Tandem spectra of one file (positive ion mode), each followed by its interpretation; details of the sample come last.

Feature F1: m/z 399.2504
55.054		22 C4H7+
57.070		60 C4H9+
59.049		4
71.085		8 C5H11+
73.028		6 C3H5O2+
83.085		27 C6H11+
89.060		7 C4H9O2+
98.984		13 H4O4P+
101.060		3
101.096		46 C6H13O+
104.107		3
125.000		3
133.086		4
140.068		4
143.010		10 C2H8O5P+
147.065		3
167.070		7 C9H11O3+
184.073		11 C9H12O4+•
199.073		100 C6H16O5P+
200.076		3
243.099		3
299.162		44 C12H28O6P+
399.250		8 C18H40O7P+ precursor
Tri(butoxyethyl)phosphate, CCCCOCCOP(=O)(OCCOCCCC)OCCOCCCC or a close isomer (C18H39O7P, [M+H]+). Observed at 35 s.
Ranked candidates for C18H39O7P [M+H]+: Tri(butoxyethyl)phosphate, CCCCOCCOP(=O)(OCCOCCCC)OCCOCCCC, p=47%; none of these, p=53%

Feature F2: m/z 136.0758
67.054		2 C5H7+ (C3H3NO lost)
79.054		4 C6H7+ (C2H3NO lost)
81.070		7 C6H9+ (C2HNO lost)
91.054		49 C7H7+ (CH3NO lost)
92.058		2
93.070		2 C7H9+ (HNCO lost)
94.065		2
95.049		2 C6H7O+ (C2H3N lost)
95.085		2
107.049		2
107.085		2
109.065		10 C7H9O+ (HCN lost)
113.019		5
118.065		3 C8H8N+ (H2O lost)
119.049		28 C8H7O+ (NH3 lost)
120.053		2
122.019		9
122.036		5
136.076		100 C8H10NO+ precursor
Ion formula C8H10NO+; adduct and structure open. Observed at 24 s.

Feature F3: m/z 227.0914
121.065		8 C8H9O+
131.049		3
137.060		7 C8H9O2+ (C3H6O3 lost)
149.060		16 C9H9O2+ (C2H6O3 lost)
155.070		4
159.044		5 C10H7O2+ (CH8O3 lost)
167.070		100 C9H11O3+ (C2H4O2 lost)
168.074		5
177.054		42 C10H9O3+ (CH6O2 lost)
209.080		15 C11H13O4+ (H2O lost)
227.088		12
Likely formula C11H14O5 ([M+H]+, ion C11H15O5+). Observed at 25 s.

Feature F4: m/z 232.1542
60.081		12 C3H10N+
69.070		6 C5H9+
71.049		6 C4H7O+
72.081		17 C4H10N+
74.060		17 C3H8NO+
81.070		10 C6H9+
83.049		6 C5H7O+
85.028		100 C4H5O2+
86.096		50 C5H12N+
94.065		15 C6H8N+
95.049		15 C6H7O+
95.060		12
95.085		7 C7H11+
97.065		14 C6H9O+
99.044		18 C5H7O2+
99.080		6 C6H11O+
101.060		6 C5H9O2+
109.064		9 C7H9O+
111.080		7 C7H11O+
111.968		7
113.060		10 C6H9O2+
123.080		6 C8H11O+
137.060		10 C8H9O2+ (C3H13NO2 lost)
151.075		10 C9H11O2+ (C2H11NO2 lost)
155.070		11 C8H11O3+ (C3H11NO lost)
165.050		6
173.081		25 C8H13O4+ (C3H9N lost)
174.127		7
179.070		11
188.118		38
197.081		22
208.959		29
209.040		15
214.143		9 C11H20NO3+ (H2O lost)
215.090		19
232.154		69 C11H22NO4+ precursor
Lipid: CAR 4:0 (C11H21NO4, [M+H]+). Observed at 38 s.

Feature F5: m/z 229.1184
55.055		6 C4H7+
69.070		7 C5H9+
70.065		50 C4H8N+
71.049		10 C4H7O+
72.081		65 C4H10N+
81.070		11 C6H9+
84.044		55 C4H6NO+
85.065		9 C5H9O+
86.096		36 C5H12N+
93.070		9 C7H9+
95.049		9 C6H7O+
95.085		15 C7H11+
97.065		7 C6H9O+
99.044		15 C5H7O2+
107.086		7 C8H11+
109.065		10 C7H9O+
109.101		10 C8H13+
111.080		6 C7H11O+
116.071		58 C5H10NO2+
118.086		61 C5H12NO2+
123.080		11 C8H11O+
125.060		9 C7H9O2+
125.096		9 C8H13O+
133.101		7
143.107		12 C8H15O2+ (C2H2N2O2 lost)
147.080		6
151.075		19 C9H11O2+ (CH6N2O2 lost)
165.091		12
167.070		79 C9H11O3+ (CH6N2O lost)
169.086		34 C9H13O3+ (CH4N2O lost)
183.113		100 C9H15N2O2+ (CH2O2 lost)
193.086		14
193.122		11
211.094		12
215.036		10
229.120		8 C10H17N2O4+ precursor
Likely formula C10H16N2O4 ([M+H]+, ion C10H17N2O4+). Observed at 44 s.
Ranked candidates for C10H16N2O4 [M+H]+: Pyroglutamylvaline, CC(C)C(NC(=O)C1CCC(=O)N1)C(=O)O, p=30%; 3-(3,6-dioxo-5-propan-2-ylpiperazin-2-yl)propanoic acid, CC(C)C1NC(=O)C(CCC(=O)O)NC1=O, p=5%; none of these, p=65%

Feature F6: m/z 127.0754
53.039		5 C4H5+ (C3H6O2 lost)
55.018		6 C3H3O+ (C4H8O lost)
55.055		6 C4H7+ (C3H4O2 lost)
57.034		8 C3H5O+ (C4H6O lost)
67.054		6 C5H7+ (C2H4O2 lost)
69.034		6 C4H5O+ (C3H6O lost)
71.049		17 C4H7O+ (C3H4O lost)
79.054		14 C6H7+ (CH4O2 lost)
81.033		24 C5H5O+ (C2H6O lost)
81.070		84 C6H9+ (CH2O2 lost)
82.065		10
82.073		4
83.049		100 C5H7O+ (C2H4O lost)
84.052		4
85.028		65 C4H5O2+ (C3H6 lost)
85.065		21 C5H9O+ (C2H2O lost)
97.065		4
99.044		7 C5H7O2+ (C2H4 lost)
99.080		35 C6H11O+ (CO lost)
100.076		6
108.044		4
109.028		51
109.065		36 C7H9O+ (H2O lost)
109.101		3
127.075		63 C7H11O2+ precursor
Ion formula C7H11O2+; adduct and structure open. Observed at 37 s.

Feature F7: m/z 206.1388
58.065		10 C3H8N+
69.070		4 C5H9+
74.024		9 C2H4NO2+
76.076		98 C3H10NO+
85.065		5 C5H9O+
95.049		5 C6H7O+
102.055		25 C4H8NO2+
103.075		6 C5H11O2+
113.060		3 C6H9O2+ (C3H11NO2 lost)
120.081		20
125.060		3
160.060		4
162.103		3
166.086		8
170.117		16 C9H16NO2+ (2 H2O lost)
171.065		5
188.128		36 C9H18NO3+ (H2O lost)
206.138		100 C9H20NO4+ precursor
Tentative: Dexpanthenol (C9H19NO4, [M+H]+), CC(C)(CO)C(O)C(=O)NCCCO, or a close isomer. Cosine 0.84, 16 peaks. Observed at 26 s.

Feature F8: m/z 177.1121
81.070		6 C6H9+ (C2H8O4 lost)
95.086		5 C7H11+ (CH6O4 lost)
97.065		82 C6H9O+ (C2H8O3 lost)
98.068		4
119.049		6
123.080		9 C8H11O+ (3 H2O lost)
128.951		10
135.945		3
141.091		100 C8H13O2+ (2 H2O lost)
142.094		8
146.961		11
153.956		4
Likely formula C8H16O4 ([M+H]+, ion C8H17O4+). Observed at 40 s.
Ranked candidates for C8H16O4 [M+H]+: CC(O)C1(O)CCC(O)OC1C (in silico), p=18%; 2,3-Dihydropyrenophorolic acid, CC(O)CCC(O)CCC(=O)O, p=4%; none of these, p=78%

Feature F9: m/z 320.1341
69.034		4
85.028		27 C4H5O2+
86.096		3
97.028		7 C5H5O2+
99.044		3
109.028		38 C6H5O2+
125.023		5 C6H5O3+
127.039		8 C6H7O3+
141.055		100 C7H9O3+
142.058		3
145.049		11 C6H9O4+
157.049		12 C7H9O4+
180.087		3
259.115		4
Ion formula C13H22NO8+; adduct and structure open. Observed at 29 s.

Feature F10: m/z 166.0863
74.024		5 C2H4NO2+ (C7H8 lost)
84.960		19
100.023		3
102.970		5
109.028		4
120.081		100 C8H10N+ (CH2O2 lost)
120.981		3
121.084		6
123.044		6 C7H7O2+ (C2H5N lost)
131.049		4
149.060		3
166.086		17 C9H12NO2+ precursor
Ion formula C9H12NO2+; adduct and structure open. Class: Carboxylic acids and derivatives. Observed at 22 s.

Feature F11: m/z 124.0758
67.054		1 C5H7+ (C2H3NO lost)
79.054		2 C6H7+ (CH3NO lost)
80.049		2 C5H6N+ (C2H4O lost)
81.070		1 C6H9+ (HNCO lost)
82.065		1 C5H8N+ (C2H2O lost)
83.049		1 C5H7O+ (C2H3N lost)
95.049		3 C6H7O+ (CH3N lost)
95.085		1
96.044		3 C5H6NO+ (C2H4 lost)
96.081		1 C6H10N+ (CO lost)
97.028		1
97.065		2 C6H9O+ (HCN lost)
107.085		1
124.076		100 C7H10NO+ precursor
Ion formula C7H10NO+; adduct and structure open. Observed at 23 s.

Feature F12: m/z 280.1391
69.034		3
72.081		15 C4H10N+
84.081		5 C5H10N+
85.028		7 C4H5O2+
97.028		6 C5H5O2+
102.091		3
118.086		17 C5H12NO2+
127.039		7 C6H7O3+
130.086		18 C6H12NO2+
132.958		4
149.023		9 C8H5O3+
161.068		3
174.969		22
186.969		22
196.097		6 C10H14NO3+ (CH8O4 lost)
198.113		8 C10H16NO3+ (CH6O4 lost)
198.968		5
200.044		4
216.123		43 C10H18NO4+ (CH2O2 + H2O lost)
220.974		4
234.133		12 C10H20NO5+ (CH2O2 lost)
234.989		15
244.118		40 C11H18NO5+ (2 H2O lost)
253.000		19
262.128		100 C11H20NO6+ (H2O lost)
262.985		3
263.131		8
280.139		8 C11H22NO7+ precursor
Likely formula C11H21NO7 ([M+H]+, ion C11H22NO7+). Observed at 22 s.
Ranked candidates for C11H21NO7 [M+H]+: N-(1-Deoxy-1-fructosyl)valine, CC(C)C(NCC1(O)OC(CO)C(O)C1O)C(=O)O, p=15%; CC(C)C(NCC(=O)C(O)C(O)C(O)CO)C(=O)O, p=8%; N-(1-deoxy-fructopyranos-1-yl)-valine betaine, CC(C)C(NCC1(O)OCC(O)C(O)C1O)C(=O)O, p=7%; none of these, p=70%

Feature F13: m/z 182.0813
61.040		5
72.937		5
73.028		5 C3H5O2+
87.044		14 C4H7O2+ (C5H5NO lost)
95.049		6 C6H7O+ (C3H5NO2 lost)
96.044		14 C5H6NO+ (C4H6O2 lost)
96.972		16
99.935		3
105.963		4
112.967		44
113.964		29
117.946		7
119.049		15 C8H7O+ (CH5NO2 lost)
123.044		37 C7H7O2+ (C2H5NO lost)
128.019		29
130.977		15
131.974		15
135.956		4
136.076		100 C8H10NO+ (CH2O2 lost)
137.079		5
140.962		19
141.958		9
146.030		8
147.044		18 C9H7O2+ (H2O + NH3 lost)
155.070		3
158.972		30
159.013		4
159.969		14
165.055		57 C9H9O3+ (NH3 lost)
166.058		4
182.081		29 C9H12NO3+ precursor
Likely formula C9H11NO3 ([M+H]+, ion C9H12NO3+). Observed at 19 s.
Ranked candidates for C9H11NO3 [M+H]+: Tyrosine, NC(Cc1ccc(O)cc1)C(=O)O, p=35%; o-Tyrosine, NC(Cc1ccccc1O)C(=O)O, p=4%; none of these, p=61%

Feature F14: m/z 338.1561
70.065		32 C4H8N+
85.028		8 C4H5O2+
97.028		7 C5H5O2+
110.060		14 C6H8NO+
112.087		7 C5H10N3+
113.071		15 C5H9N2O+
114.055		23 C5H8NO2+
116.071		7 C5H10NO2+
122.023		6 C6H4NO2+
127.039		7 C6H7O3+
158.997		6
159.076		27 C6H11N2O3+
171.076		9 C7H11N2O3+
175.119		7
176.103		17 C6H14N3O3+
177.007		6
193.097		7 C10H13N2O2+
200.972		12
206.105		15 C11H14N2O2+•
211.107		7 C10H15N2O3+
217.019		6
218.021		7
218.983		10
219.018		10
237.087		100 C11H13N2O4+
238.090		6
254.113		66 C11H16N3O4+ (CH8O4 lost)
255.117		5
257.113		7 C11H17N2O5+ (CH7NO3 lost)
257.160		6
267.097		31 C12H15N2O5+ (H9NO3 lost)
284.124		7 C12H18N3O5+ (3 H2O lost)
285.108		32 C12H17N2O6+ (2 H2O + NH3 lost)
302.134		13 C12H20N3O6+ (2 H2O lost)
303.118		40 C12H19N2O7+ (H2O + NH3 lost)
320.144		37 C12H22N3O7+ (H2O lost)
Likely formula C12H23N3O8 ([M+H]+, ion C12H24N3O8+). Observed at 21 s.
Ranked candidates for C12H23N3O8 [M+H]+: NC(=O)NCCCC(NCC(=O)C(O)C(O)C(O)CO)C(=O)O (in silico), p=12%; NC(=O)NCCCC(NCC1(O)OC(CO)C(O)C1O)C(=O)O (in silico), p=3%; none of these, p=85%

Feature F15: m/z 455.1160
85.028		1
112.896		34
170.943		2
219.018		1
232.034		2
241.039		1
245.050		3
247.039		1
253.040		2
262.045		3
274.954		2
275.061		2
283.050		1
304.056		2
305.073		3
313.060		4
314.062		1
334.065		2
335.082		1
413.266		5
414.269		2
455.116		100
No annotation. Observed at 18 s.

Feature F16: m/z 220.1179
69.070		19 C5H9+
73.028		13 C3H5O2+
81.070		17 C6H9+
83.049		12 C5H7O+
85.065		17 C5H9O+
87.044		38 C4H7O2+
95.049		14 C6H7O+
95.085		16 C7H11+
97.065		22 C6H9O+
101.060		22 C5H9O2+
107.085		14 C8H11+
109.065		16 C7H9O+
111.044		23 C6H7O2+
113.060		39 C6H9O2+
118.046		23
121.065		13 C8H9O+ (CH9NO4 lost)
125.060		43 C7H9O2+ (C2H9NO3 lost)
125.096		16 C8H13O+ (CH5NO4 lost)
127.075		12 C7H11O2+ (C2H7NO3 lost)
129.055		14 C6H9O3+ (C3H9NO2 lost)
139.075		33 C8H11O2+ (CH7NO3 lost)
141.055		20 C7H9O3+ (C2H9NO2 lost)
143.070		21 C7H11O3+ (C2H7NO2 lost)
155.107		23
157.086		13 C8H13O3+ (CH5NO2 lost)
161.096		16
167.070		47 C9H11O3+ (2 H2O + NH3 lost)
167.107		25
171.086		24
174.985		22
175.112		13
179.069		23
185.081		100 C9H13O4+ (H2O + NH3 lost)
185.117		16
198.002		20
203.091		41 C9H15O5+ (NH3 lost)
Likely formula C9H14O5 ([M+NH4]+, ion C9H18NO5+). Observed at 43 s.

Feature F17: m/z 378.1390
85.028		13 C4H5O2+
95.049		4 C6H7O+
123.044		13 C7H7O2+
127.039		4 C6H7O3+
137.060		30 C8H9O2+
140.047		28 C7H8O3+•
145.050		7 C6H9O4+
152.056		5
155.070		47 C8H11O3+
167.070		3
180.086		6 C6H14NO5+
181.050		10 C9H9O4+
181.086		9 C10H13O3+
199.060		100 C9H11O5+
200.063		5
Glucosyringic acid, COc1cc(C(=O)O)cc(OC)c1OC1OC(CO)C(O)C(O)C1O or a close isomer (C15H20O10, [M+NH4]+). Observed at 32 s.
Ranked candidates for C15H20O10 [M+NH4]+: Glucosyringic acid, COc1cc(C(=O)O)cc(OC)c1OC1OC(CO)C(O)C(O)C1O, p=39%; Benzoic acid + 1O, 2MeO, O-Hex, COc1cc(C(=O)OC2OC(CO)C(O)C(O)C2O)cc(OC)c1O, p=12%; none of these, p=49%

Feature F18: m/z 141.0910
55.018		7 C3H3O+ (C5H10O lost)
56.942		5
67.054		9 C5H7+ (C3H6O2 lost)
69.034		5 C4H5O+ (C4H8O lost)
69.070		5 C5H9+ (C3H4O2 lost)
70.065		6
71.049		12 C4H7O+ (C4H6O lost)
72.937		15
81.033		5 C5H5O+ (C3H8O lost)
81.070		11 C6H9+ (C2H4O2 lost)
82.065		4
85.028		9 C4H5O2+ (C4H8 lost)
85.065		5 C5H9O+ (C3H4O lost)
90.948		13
93.070		4 C7H9+ (CH4O2 lost)
95.049		21 C6H7O+ (C2H6O lost)
95.085		33 C7H11+ (CH2O2 lost)
96.081		5
97.029		5 C5H5O2+ (C3H8 lost)
97.065		100 C6H9O+ (C2H4O lost)
98.060		15
98.068		6
99.044		8 C5H7O2+ (C3H6 lost)
108.958		5
109.028		24
112.076		4
113.060		6 C6H9O2+ (C2H4 lost)
113.964		46
114.091		4
116.972		4
118.967		5
123.044		5
123.080		12 C8H11O+ (H2O lost)
124.076		19
131.974		31
141.091		22 C8H13O2+ precursor
Ion formula C8H13O2+; adduct and structure open. May be an in-source fragment. Observed at 27 s.

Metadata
Source given for the study: built environment
Acquired on: Q Exactive
Study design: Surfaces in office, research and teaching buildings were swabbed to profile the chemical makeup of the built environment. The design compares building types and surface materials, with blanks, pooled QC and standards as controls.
Material: metal surface swab
Surface location: door_handle_labOrOffice
Extract: 50% ethanol
Setting: office building
Method: C18 positive ESI Q Exactive Plus
Study: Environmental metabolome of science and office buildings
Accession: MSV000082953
